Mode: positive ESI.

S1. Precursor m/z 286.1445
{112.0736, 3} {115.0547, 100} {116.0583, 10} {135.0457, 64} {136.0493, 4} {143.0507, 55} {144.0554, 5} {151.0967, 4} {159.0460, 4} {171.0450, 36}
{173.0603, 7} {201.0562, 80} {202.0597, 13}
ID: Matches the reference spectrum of Piperine. Formula C17H19NO3, ion [M+H]+, structure O=C(C=CC=Cc1ccc2c(c1)OCO2)N1CCCCC1. No standard was run, so an isomer is possible. Retention 8.8 min.
Peaks:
201.0562: C12H9O3+ from *C(=O)C=CC=Cc1ccc2c(c1)OCO2
173.0603: C11H9O2+ from *C=CC=Cc1ccc2c(c1)OCO2
171.0450: C11H7O2+
159.0460: C10H7O2+
143.0507: C10H7O+
135.0457: C8H7O2+
115.0547: C9H7+

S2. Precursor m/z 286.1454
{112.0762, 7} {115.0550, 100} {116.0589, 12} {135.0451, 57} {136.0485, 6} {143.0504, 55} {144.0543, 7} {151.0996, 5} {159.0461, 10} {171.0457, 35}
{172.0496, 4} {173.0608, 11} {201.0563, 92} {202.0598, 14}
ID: Putatively Piperine (C17H19NO3, [M+H]+): O=C(C=CC=Cc1ccc2c(c1)OCO2)N1CCCCC1. Retention 8.5 min.
Peaks:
201.0563: C12H9O3+ from *C(=O)C=CC=Cc1ccc2c(c1)OCO2
173.0608: C11H9O2+ from *C=CC=Cc1ccc2c(c1)OCO2
171.0457: C11H7O2+
159.0461: C10H7O2+
143.0504: C10H7O+
135.0451: C8H7O2+
115.0550: C9H7+
112.0762: C6H10NO+ from *C(=O)N1CCCCC1

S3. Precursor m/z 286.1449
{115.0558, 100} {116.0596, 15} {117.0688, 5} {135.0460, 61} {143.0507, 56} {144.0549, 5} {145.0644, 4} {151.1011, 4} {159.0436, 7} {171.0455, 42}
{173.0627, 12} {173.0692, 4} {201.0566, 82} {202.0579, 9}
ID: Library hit: Piperine; C17H19NO3; [M+H]+; O=C(C=CC=Cc1ccc2c(c1)OCO2)N1CCCCC1. No standard was run, so an isomer is possible. Retention 8.8 min.
Peaks:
201.0566: C12H9O3+ from *C(=O)C=CC=Cc1ccc2c(c1)OCO2
171.0455: C11H7O2+
143.0507: C10H7O+
135.0460: C8H7O2+
115.0558: C9H7+

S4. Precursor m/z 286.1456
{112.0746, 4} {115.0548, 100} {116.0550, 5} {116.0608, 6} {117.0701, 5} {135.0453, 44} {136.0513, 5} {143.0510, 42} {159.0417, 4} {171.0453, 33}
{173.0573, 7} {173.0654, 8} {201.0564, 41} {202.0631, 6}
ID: Piperine, C17H19NO3, [M+H]+, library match (level 2). SMILES O=C(C=CC=Cc1ccc2c(c1)OCO2)N1CCCCC1. Retention 8.8 min.
Peaks:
201.0564: C12H9O3+ from *C(=O)C=CC=Cc1ccc2c(c1)OCO2
171.0453: C11H7O2+
143.0510: C10H7O+
135.0453: C8H7O2+
117.0701: C9H9+
115.0548: C9H7+

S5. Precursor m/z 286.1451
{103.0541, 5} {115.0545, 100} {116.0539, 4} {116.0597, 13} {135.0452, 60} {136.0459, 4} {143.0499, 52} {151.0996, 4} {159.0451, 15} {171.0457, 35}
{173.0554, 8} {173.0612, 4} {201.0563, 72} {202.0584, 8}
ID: Piperine, C17H19NO3, [M+H]+, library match (level 2). SMILES O=C(C=CC=Cc1ccc2c(c1)OCO2)N1CCCCC1 A positional isomer or stereoisomer could give the same spectrum. Retention 8.8 min.
Peaks:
201.0563: C12H9O3+ from *C(=O)C=CC=Cc1ccc2c(c1)OCO2
173.0612: C11H9O2+ from *C=CC=Cc1ccc2c(c1)OCO2
171.0457: C11H7O2+
159.0451: C10H7O2+
143.0499: C10H7O+
135.0452: C8H7O2+
115.0545: C9H7+
103.0541: C8H7+

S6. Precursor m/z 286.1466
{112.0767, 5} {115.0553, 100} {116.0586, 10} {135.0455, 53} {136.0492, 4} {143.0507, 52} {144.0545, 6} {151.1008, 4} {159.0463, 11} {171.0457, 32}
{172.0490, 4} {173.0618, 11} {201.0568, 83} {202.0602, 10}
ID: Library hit: Piperine; C17H19NO3; [M+H]+; O=C(C=CC=Cc1ccc2c(c1)OCO2)N1CCCCC1. Retention 8.7 min.
Peaks:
201.0568: C12H9O3+ from *C(=O)C=CC=Cc1ccc2c(c1)OCO2
173.0618: C11H9O2+ from *C=CC=Cc1ccc2c(c1)OCO2
171.0457: C11H7O2+
159.0463: C10H7O2+
143.0507: C10H7O+
135.0455: C8H7O2+
115.0553: C9H7+
112.0767: C6H10NO+ from *C(=O)N1CCCCC1

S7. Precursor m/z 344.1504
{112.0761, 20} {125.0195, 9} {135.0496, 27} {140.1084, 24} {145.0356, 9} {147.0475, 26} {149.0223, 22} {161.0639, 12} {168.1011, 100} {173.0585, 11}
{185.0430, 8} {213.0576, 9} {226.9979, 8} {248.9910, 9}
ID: Unknown. Retention 8.2 min.

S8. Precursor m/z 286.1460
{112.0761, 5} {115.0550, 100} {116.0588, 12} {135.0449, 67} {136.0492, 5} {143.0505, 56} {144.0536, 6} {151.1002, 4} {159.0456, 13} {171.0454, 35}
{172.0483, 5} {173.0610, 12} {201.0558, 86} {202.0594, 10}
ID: Neutral formula C17H19NO3 ([M+H]+); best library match Piperine, SMILES O=C(C=CC=Cc1ccc2c(c1)OCO2)N1CCCCC1. Retention 8.7 min.
Peaks:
201.0558: C12H9O3+ from *C(=O)C=CC=Cc1ccc2c(c1)OCO2
173.0610: C11H9O2+ from *C=CC=Cc1ccc2c(c1)OCO2
171.0454: C11H7O2+
159.0456: C10H7O2+
143.0505: C10H7O+
135.0449: C8H7O2+
115.0550: C9H7+
112.0761: C6H10NO+ from *C(=O)N1CCCCC1

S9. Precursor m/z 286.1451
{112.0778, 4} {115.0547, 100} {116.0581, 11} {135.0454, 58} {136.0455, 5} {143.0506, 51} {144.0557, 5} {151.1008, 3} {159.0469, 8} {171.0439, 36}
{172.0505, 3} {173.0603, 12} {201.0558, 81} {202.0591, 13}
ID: Neutral formula C17H19NO3 ([M+H]+); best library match Piperine, SMILES O=C(C=CC=Cc1ccc2c(c1)OCO2)N1CCCCC1. Stereochemistry is not determined. Retention 8.8 min.
Peaks:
201.0558: C12H9O3+ from *C(=O)C=CC=Cc1ccc2c(c1)OCO2
173.0603: C11H9O2+ from *C=CC=Cc1ccc2c(c1)OCO2
171.0439: C11H7O2+
143.0506: C10H7O+
135.0454: C8H7O2+
115.0547: C9H7+
112.0778: C6H10NO+ from *C(=O)N1CCCCC1

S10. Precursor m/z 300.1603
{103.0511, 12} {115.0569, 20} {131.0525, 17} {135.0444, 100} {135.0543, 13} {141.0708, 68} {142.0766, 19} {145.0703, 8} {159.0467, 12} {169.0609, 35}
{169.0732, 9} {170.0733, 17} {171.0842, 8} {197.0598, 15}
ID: Composition C18H22NO3+; not identified further. Likely class: Benzodioxoles. Retention 8.9 min.
Peaks:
197.0598: C13H9O2+
141.0708: C11H9+
135.0444: C8H7O2+

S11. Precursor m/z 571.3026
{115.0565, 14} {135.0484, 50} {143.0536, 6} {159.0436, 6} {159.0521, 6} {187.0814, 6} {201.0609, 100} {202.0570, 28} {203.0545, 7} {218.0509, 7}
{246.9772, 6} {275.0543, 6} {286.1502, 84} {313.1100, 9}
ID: Unassigned. Retention 8.5 min.

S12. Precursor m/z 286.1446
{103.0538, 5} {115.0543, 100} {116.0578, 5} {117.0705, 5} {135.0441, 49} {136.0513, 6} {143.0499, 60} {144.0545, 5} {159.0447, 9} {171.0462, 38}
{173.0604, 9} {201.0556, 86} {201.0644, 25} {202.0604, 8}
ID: Piperine, C17H19NO3, [M+H]+, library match (level 2). SMILES O=C(C=CC=Cc1ccc2c(c1)OCO2)N1CCCCC1 No standard was run, so an isomer is possible. Retention 8.9 min.
Peaks:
201.0556: C12H9O3+ from *C(=O)C=CC=Cc1ccc2c(c1)OCO2
173.0604: C11H9O2+ from *C=CC=Cc1ccc2c(c1)OCO2
171.0462: C11H7O2+
159.0447: C10H7O2+
143.0499: C10H7O+
135.0441: C8H7O2+
117.0705: C9H9+
115.0543: C9H7+
103.0538: C8H7+

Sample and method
Species: Piper nigrum
MS platform: Xevo G2 Q-Tof
Preparation in this study: Dried plants extracted with methanol by sonication 3 h; 2 mg/mL in MeOH. Acquity UPLC BEH C18, water/MeCN 0.1% formic acid gradient, Xevo G2 Q-TOF, ESI, DDA.
Material: plant fruit
Extract: methanol
Method: positive ion mode, C18, Xevo G2 Q-TOF
Study: LC-MS/MS data from 337 Medicinal Plants listed in Korean Pharmacopeia
